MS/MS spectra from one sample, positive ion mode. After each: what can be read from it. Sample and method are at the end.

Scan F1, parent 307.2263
279.2310: 1.00 C18H31O2+ loss of CO, 307.2260: 0.91 precursor, 125.0600: 0.47 C7H9O2+, 57.0703: 0.46 C4H9+, 151.1116: 0.41 C10H15O+, 71.0858: 0.37 C5H11+, 95.0855: 0.37 C7H11+, 69.0702: 0.36 C5H9+, 81.0700: 0.34 C6H9+, 109.1010: 0.29 C8H13+, 67.0545: 0.25 C5H7+, 93.0698: 0.24 C7H9+, 209.1538: 0.20 C13H21O2+ loss of C6H10O, 223.1700: 0.20 C14H23O2+ loss of C5H8O, 107.0854: 0.13 C8H11+, 275.1991: 0.13, 97.1013: 0.12 C7H13+, 83.0856: 0.12 C6H11+
Identity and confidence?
Composition C19H31O3+; not identified further. Estimated probability 0.99. It comes off at 6.0 min.

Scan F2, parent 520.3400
184.0729: 1.00 C5H15NO4P+, 148.0039: 0.96, 104.1070: 0.70 C5H14NO+, 395.2556: 0.17 C19H40O6P+, 484.2451: 0.13, 86.0967: 0.13 C5H12N+, 520.3364: 0.13 precursor, 502.2588: 0.10, 224.2796: 0.08, 479.3079: 0.08, 270.9209: 0.07, 95.0858: 0.07 C7H11+, 237.7809: 0.07, 55.0547: 0.06 C4H7+
What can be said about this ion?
lysophosphatidylcholine; LPC 18:2; C26H50NO7P; [M+H]+. The chain is known only by its carbons and double bonds. It comes off at 6.1 min.

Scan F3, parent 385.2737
79.0544: 1.00 C6H7+, 67.0546: 0.88 C5H7+, 91.0542: 0.85 C7H7+, 93.0699: 0.75 C7H9+, 81.0699: 0.71 C6H9+, 385.2747: 0.67 precursor, 105.0700: 0.54 C8H9+, 131.0855: 0.53 C10H11+, 119.0855: 0.50 C9H11+, 95.0859: 0.44 C7H11+, 107.0860: 0.42 C8H11+, 85.0288: 0.41 C4H5O2+, 145.1016: 0.41 C11H13+, 133.1017: 0.36 C10H13+, 109.1015: 0.34 C8H13+, 117.0703: 0.33 C9H9+, 121.1015: 0.26 C9H13+, 159.1173: 0.25 C12H15+
Identity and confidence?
Composition C25H37O3+; not identified further. Estimated probability 0.99. It comes off at 6.1 min.

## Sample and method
Species: Mus musculus
Mass spectrometer: Q Exactive
Preparation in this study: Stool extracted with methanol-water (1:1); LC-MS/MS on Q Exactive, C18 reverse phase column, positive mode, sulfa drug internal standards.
Strain: C57BL/6N
Extract: methanol-water (1:1)
Latitude and longitude as deposited: 42.06 N, 87.67 W
Sleep: ad libitum
Method: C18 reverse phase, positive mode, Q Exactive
Material: stool
Treatment: BBS (control)
Time: pre sleep deprivation
Project: ONR Primary - Stool
Tags: sleep, GNPS, ONR, Stool, Metabolomics
